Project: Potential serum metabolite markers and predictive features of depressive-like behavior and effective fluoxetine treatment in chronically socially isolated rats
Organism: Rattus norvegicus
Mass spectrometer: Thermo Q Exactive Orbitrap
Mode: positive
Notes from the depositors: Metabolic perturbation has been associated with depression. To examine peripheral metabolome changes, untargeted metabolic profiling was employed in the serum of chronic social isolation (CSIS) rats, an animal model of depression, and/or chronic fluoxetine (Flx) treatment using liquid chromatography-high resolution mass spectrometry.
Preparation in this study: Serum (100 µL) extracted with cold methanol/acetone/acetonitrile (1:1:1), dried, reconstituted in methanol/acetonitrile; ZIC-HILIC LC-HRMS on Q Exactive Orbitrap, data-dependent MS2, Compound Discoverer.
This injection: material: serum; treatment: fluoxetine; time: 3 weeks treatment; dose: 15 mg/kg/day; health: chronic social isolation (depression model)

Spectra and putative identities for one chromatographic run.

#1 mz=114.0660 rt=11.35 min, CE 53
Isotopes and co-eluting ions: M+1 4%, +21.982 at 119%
56.0501 ... 5 "C3H6N+ (loss of CH2N2O)", 57.0344 ... 3 "C3H5O+ (loss of CH3N3)", 68.0499 ... 8, 72.0446 ... 5 "C3H6NO+ (loss of CH2N2)", 74.0602 ... 8 "C3H8NO+ (loss of CN2)", 86.0715 ... 11 "C3H8N3+ (loss of CO)", 88.0303 ... 3, 114.0666 ... 100 "C4H8N3O+ (precursor)"
ID: Likely formula C4H7N3O ([M+H]+, ion C4H8N3O+). Estimated probability 0.95.
Possible structures for C4H7N3O [M+H]+ (probability): 10% Creatinine, CN1CC(=O)NC1=N | 90% not listed

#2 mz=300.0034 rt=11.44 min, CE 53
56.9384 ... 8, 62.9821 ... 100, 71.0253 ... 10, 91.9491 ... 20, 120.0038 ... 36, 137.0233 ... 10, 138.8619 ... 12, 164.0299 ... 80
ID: Not annotated.

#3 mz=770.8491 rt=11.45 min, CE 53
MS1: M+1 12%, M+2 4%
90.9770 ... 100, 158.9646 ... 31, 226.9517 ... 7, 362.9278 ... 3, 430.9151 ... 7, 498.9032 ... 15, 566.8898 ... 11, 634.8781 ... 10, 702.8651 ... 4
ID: Unknown.

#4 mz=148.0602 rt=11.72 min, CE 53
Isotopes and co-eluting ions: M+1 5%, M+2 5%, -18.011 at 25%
56.0500 ... 27 "C3H6N+ (loss of C2H4O4)", 84.0447 ... 100 "C4H6NO+ (loss of CH2O2 + H2O)", 85.0285 ... 2, 102.0553 ... 15 "C4H8NO2+ (loss of CH2O2)", 130.0503 ... 10 "C5H8NO3+ (loss of H2O)", 148.0612 ... 3 "C5H10NO4+ (precursor)"
ID: C5H9NO4, seen as [M+H]+; assigned to glutamic acid, NC(CCC(=O)O)C(=O)O. Estimated probability 0.92.
Possible structures for C5H9NO4 [M+H]+ (probability): 92% glutamic acid, NC(CCC(=O)O)C(=O)O | 8% not listed

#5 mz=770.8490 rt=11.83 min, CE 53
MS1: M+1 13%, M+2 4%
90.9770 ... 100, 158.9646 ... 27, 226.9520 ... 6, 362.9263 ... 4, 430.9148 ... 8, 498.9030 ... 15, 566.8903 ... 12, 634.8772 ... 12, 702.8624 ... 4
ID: No confident match or formula.

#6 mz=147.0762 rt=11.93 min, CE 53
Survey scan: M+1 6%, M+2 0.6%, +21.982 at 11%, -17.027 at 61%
56.0500 ... 22 "C3H6N+ (loss of C2H5NO3)", 84.0447 ... 100 "C4H6NO+ (loss of CH5NO2)", 101.0713 ... 3 "C4H9N2O+ (loss of CH2O2)", 102.0553 ... 2 "C4H8NO2+ (loss of CH3NO)", 130.0503 ... 29 "C5H8NO3+ (loss of NH3)", 147.0768 ... 2 "C5H11N2O3+ (precursor)"
ID: C5H10N2O3, seen as [M+H]+. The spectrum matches Glutamine, N=C(O)CCC(N)C(=O)O (MSI level 2).

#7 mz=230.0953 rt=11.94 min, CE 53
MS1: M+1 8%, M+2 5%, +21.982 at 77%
54.0342 ... 3 "C3H4N+ (loss of C6H12N2O2S)", 56.0499 ... 7 "C3H6N+ (loss of C6H10N2O2S)", 58.0655 ... 5 "C3H8N+ (loss of C6H8N2O2S)", 58.9953 ... 5 "C2H3S+ (loss of C7H13N3O2)", 59.9906 ... 6 "CH2NS+ (loss of C8H14N2O2)", 60.0813 ... 38 "C3H10N+ protonated trimethylamine", 67.0420 ... 23, 68.0498 ... 32 "C4H6N+ (loss of C5H10N2O2S)", 69.0576 ... 43, 70.0655 ... 2, 83.0608 ... 5 "C4H7N2+ (loss of C5H9NO2S)", 86.0062 ... 5 "C3H4NS+ (loss of C6H12N2O2)", 91.9493 ... 3, 93.0450 ... 4 "C5H5N2+ (loss of C4H11NO2S)", 94.0528 ... 10, 95.0608 ... 4 "C5H7N2+ (loss of C4H9NO2S)", 100.0219 ... 15 "C4H6NS+ (loss of C5H10N2O2)", 114.0255 ... 4, 127.0329 ... 100 "C5H7N2S+ (loss of C4H9NO2)", 133.0678 ... 2, 186.1065 ... 29 "C8H16N3S+ (loss of CO2)", 230.0960 ... 19 "C9H16N3O2S+ (precursor)"
ID: C9H16N3O2S, seen as [M]+. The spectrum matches Ergothioneine, C[N+](C)(C)C(Cc1c[nH]c(=S)[nH]1)C(=O)O (MSI level 2).

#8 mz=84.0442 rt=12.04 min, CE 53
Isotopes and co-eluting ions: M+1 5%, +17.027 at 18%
56.0500 ... 58 "C3H6N+ (loss of CO)", 84.0447 ... 100 "C4H6NO+ (precursor)"
ID: The ion is C4H6NO+. May be an in-source fragment. Estimated probability 0.98.

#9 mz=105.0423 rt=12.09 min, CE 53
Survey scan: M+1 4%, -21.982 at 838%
54.9248 ... 9, 58.0657 ... 11, 59.0689 ... 12, 60.0813 ... 10, 61.0845 ... 20, 64.0161 ... 100 "C2H3NNa+ (loss of C2H3N)"
ID: The ion is C4H6N2Na+. Another ion of the same compound would help confirm this. Estimated probability 0.93.

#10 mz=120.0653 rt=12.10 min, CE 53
56.0500 ... 100 "C3H6N+ (loss of CH2O2 + H2O)", 57.0339 ... 13 "C3H5O+ (loss of CH5NO2)", 74.0602 ... 87 "C3H8NO+ (loss of CH2O2)", 93.0703 ... 6, 95.0496 ... 9, 102.0552 ... 26 "C4H8NO2+ (loss of H2O)", 103.0546 ... 19
ID: Likely formula C4H9NO3 ([M+H]+, ion C4H10NO3+). Likely class: Carboxylic acids and derivatives. Estimated probability 0.98.
Possible structures for C4H9NO3 [M+H]+ (probability): 16% threonine, CC(O)C(N)C(=O)O | 84% not listed

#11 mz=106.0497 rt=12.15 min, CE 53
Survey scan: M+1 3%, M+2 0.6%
60.0449 ... 100 "C2H6NO+ (loss of CH2O2)", 88.0396 ... 12 "C3H6NO2+ (loss of H2O)", 106.0501 ... 4 "C3H8NO3+ (precursor)"
ID: C3H7NO3, seen as [M+H]+; assigned to SERINE, NC(CO)C(=O)O. Estimated probability 0.92.
Possible structures for C3H7NO3 [M+H]+ (probability): 92% SERINE, NC(CO)C(=O)O | 8% not listed

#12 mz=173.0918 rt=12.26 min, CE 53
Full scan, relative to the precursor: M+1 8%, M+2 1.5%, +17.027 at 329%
52.8963 ... 11, 56.0500 ... 100 "C3H6N+ (loss of C4H7NO3)", 67.0548 ... 19 "C5H7+ (loss of C2H6N2O3)", 69.0705 ... 14 "C5H9+ (loss of C2H4N2O3)", 70.0656 ... 29 "C4H8N+ (loss of C3H5NO3)", 82.0655 ... 18 "C5H8N+ (loss of C2H5NO3)", 84.0443 ... 16 "C4H6NO+ (loss of C3H7NO2)", 84.0811 ... 99 "C5H10N+ (loss of C2H3NO3)", 86.0966 ... 89 "C5H12N+ (loss of C2HNO3)", 100.0761 ... 39 "C5H10NO+ (loss of C2H3NO2)", 110.0606 ... 18 "C6H8NO+ (loss of CH5NO2)", 127.0869 ... 73 "C6H11N2O+ (loss of CH2O2)", 132.1027 ... 22
ID: The ion is C7H13N2O3+. Estimated probability 1.00.

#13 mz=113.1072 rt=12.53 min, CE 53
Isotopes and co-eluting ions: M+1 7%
56.0499 ... 6 "C3H6N+ (loss of C3H7N)", 70.0655 ... 5 "C4H8N+ (loss of C2H5N)", 72.0809 ... 2 "C4H10N+ (loss of C2H3N)", 84.0811 ... 7 "C5H10N+ (loss of CH3N)", 113.1077 ... 100 "C6H13N2+ (precursor)"
ID: The ion is C6H13N2+. Estimated probability 1.00.

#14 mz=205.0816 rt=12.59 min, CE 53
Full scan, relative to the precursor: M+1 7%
56.0501 ... 28 "C3H6N+ (loss of C4H7NO5)", 68.0499 ... 4 "C4H6N+ (loss of C3H7NO5)", 75.9489 ... 5, 76.0396 ... 11 "C2H6NO2+ (loss of C5H7NO3)", 84.0447 ... 100 "C4H6NO+ (loss of C3H7NO4)", 130.0408 ... 4, 130.0505 ... 17 "C5H8NO3+ (loss of C2H5NO2)", 142.0505 ... 16 "C6H8NO3+ (loss of CH5NO2)", 188.0560 ... 8 "C7H10NO5+ (loss of NH3)", 205.0826 ... 7 "C7H13N2O5+ (precursor)"
ID: Neutral formula C7H12N2O5 ([M+H]+); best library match Glutamylglycine, SMILES NC(CCC(=O)NCC(=O)O)C(=O)O.

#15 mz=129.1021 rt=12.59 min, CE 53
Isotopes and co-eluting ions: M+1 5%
54.0345 ... 3, 55.0421 ... 9, 56.0500 ... 20 "C3H6N+ (loss of C3H7NO)", 56.0522 ... 3, 58.0656 ... 10 "C3H8N+ (loss of C3H5NO)", 68.0498 ... 6 "C4H6N+ (loss of C2H7NO)", 70.0653 ... 6 "C4H8N+ (loss of C2H5NO)", 71.0131 ... 7, 82.0655 ... 14 "C5H8N+ (loss of CH5NO)", 83.0606 ... 48 "C4H7N2+ (loss of C2H6O)", 84.0444 ... 4, 84.0810 ... 5 "C5H10N+ (loss of CH3NO)", 88.0393 ... 6, 88.0760 ... 17 "C4H10NO+ (loss of C2H3N)", 112.0999 ... 100, 117.9252 ... 4, 129.1026 ... 73 "C6H13N2O+ (precursor)"
ID: The ion is C6H13N2O+. Estimated probability 0.97.

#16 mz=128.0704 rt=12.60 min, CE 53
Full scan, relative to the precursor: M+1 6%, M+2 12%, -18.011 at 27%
55.0548 ... 40 "C4H7+ (loss of C2H3NO2)", 59.0129 ... 18 "C2H3O2+ (loss of C4H7N)", 82.0655 ... 100 "C5H8N+ (loss of CH2O2)", 104.1413 ... 20, 128.0708 ... 87 "C6H10NO2+ (precursor)"
ID: The ion is C6H10NO2+. Estimated probability 0.98.
Possible structures for C6H9NO2 [M+H]+ (probability): 23% 4-Methylene-proline, C=C1CNC(C(=O)O)C1 | 11% 2,3,4,5-tetrahydropyridine-2-carboxylic acid, O=C(O)C1CCCC=N1 | 8% 4-methyl-2-pyrroline-5-carboxylic acid, CC1C=CNC1C(=O)O | 58% not listed

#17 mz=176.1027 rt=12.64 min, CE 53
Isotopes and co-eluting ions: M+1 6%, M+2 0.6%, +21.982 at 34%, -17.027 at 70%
70.0655 ... 100 "C4H8N+ (loss of C2H6N2O3)", 113.0712 ... 19 "C5H9N2O+ (loss of CH5NO2)", 114.0556 ... 3 "C5H8NO2+ (loss of CH6N2O)", 115.0869 ... 3 "C5H11N2O+ (loss of CH3NO2)", 159.0769 ... 16 "C6H11N2O3+ (loss of NH3)"
ID: Level 2: Citrulline | C6H13N3O3 | [M+H]+ | N=C(O)NCCCC(N)C(=O)O

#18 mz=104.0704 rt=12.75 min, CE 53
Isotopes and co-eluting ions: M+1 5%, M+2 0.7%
56.0500 ... 85 "C3H6N+ (loss of CH4O2)", 57.0340 ... 5 "C3H5O+ (loss of CH5NO)", 58.0656 ... 78 "C3H8N+ (loss of CH2O2)", 59.0734 ... 8, 60.0812 ... 100 "C3H10N+ (loss of CO2)", 74.0603 ... 7 "C3H8NO+ (loss of CH2O)", 91.9496 ... 4, 104.0711 ... 11 "C4H10NO2+ (precursor)"
ID: The ion is C4H10NO2+. Estimated probability 1.00.

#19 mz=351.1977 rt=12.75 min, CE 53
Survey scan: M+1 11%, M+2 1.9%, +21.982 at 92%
58.9296 ... 7, 70.0654 ... 100 "C4H8N+", 90.9479 ... 6, 91.9524 ... 8, 113.0712 ... 11 "C5H9N2O+", 120.0979 ... 6, 159.0773 ... 18 "C6H11N2O3+ (loss of C6H16N4O3)", 176.1041 ... 9 "C6H14N3O3+ (loss of C6H13N3O3)", 237.0294 ... 7, 238.8463 ... 6, 252.8486 ... 6, 268.7056 ... 6
ID: The ion is C12H27N6O6+. Likely class: Carboxylic acids and derivatives. Estimated probability 0.97.
Possible structures for C6H13N3O3 [2M+H]+ (probability): 30% Citrulline, NC(=O)NCCCC(N)C(=O)O | 70% not listed

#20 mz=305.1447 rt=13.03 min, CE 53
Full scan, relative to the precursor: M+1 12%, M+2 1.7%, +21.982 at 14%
56.0499 ... 19 "C3H6N+", 70.0654 ... 100 "C4H8N+", 77.0019 ... 7, 77.9625 ... 7, 84.0446 ... 50 "C4H6NO+", 91.9510 ... 9, 113.0714 ... 15 "C5H9N2O+ (loss of C6H12N2O5)", 159.0774 ... 9 "C6H11N2O3+ (loss of C5H10N2O3)", 305.1483 ... 10 "C11H21N4O6+ (precursor)"
ID: Likely formula C11H20N4O6 ([M+H]+, ion C11H21N4O6+). Estimated probability 0.98.
Possible structures for C11H20N4O6 [M+H]+ (probability): 45% gamma-glutamylcitrulline, NC(=O)NCCCC(NC(=O)CCC(N)C(=O)O)C(=O)O | 7% NC(=O)NCCCC(N)C(=O)NC(CCC(=O)O)C(=O)O (in silico) | 48% not listed

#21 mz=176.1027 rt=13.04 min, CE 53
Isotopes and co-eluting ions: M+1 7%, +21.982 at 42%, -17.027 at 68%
70.0654 ... 100 "C4H8N+ (loss of C2H6N2O3)", 113.0713 ... 17 "C5H9N2O+ (loss of CH5NO2)", 129.1042 ... 9, 159.0772 ... 10 "C6H11N2O3+ (loss of NH3)"
ID: C6H13N3O3, seen as [M+H]+; assigned to Citrulline, NC(=O)NCCCC(N)C(=O)O. Estimated probability 0.94.
Possible structures for C6H13N3O3 [M+H]+ (probability): 94% Citrulline, NC(=O)NCCCC(N)C(=O)O | 6% not listed

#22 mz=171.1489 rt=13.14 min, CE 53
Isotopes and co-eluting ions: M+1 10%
55.0547 ... 59 "C4H7+ (loss of C5H12N2O)", 56.0500 ... 37 "C3H6N+ (loss of C6H13NO)", 59.0119 ... 16, 72.0448 ... 100 "C3H6NO+ (loss of C6H13N)", 84.0447 ... 73 "C4H6NO+ (loss of C5H13N)", 89.0711 ... 15 "C3H9N2O+ (loss of C6H10)", 130.0502 ... 22
ID: Likely formula C9H18N2O ([M+H]+, ion C9H19N2O+). Estimated probability 0.91.
Possible structures for C9H18N2O [M+H]+ (probability): 16% 3-Cyclohexyl-1,1-dimethylurea, CN(C)C(=O)NC1CCCCC1 | 84% not listed
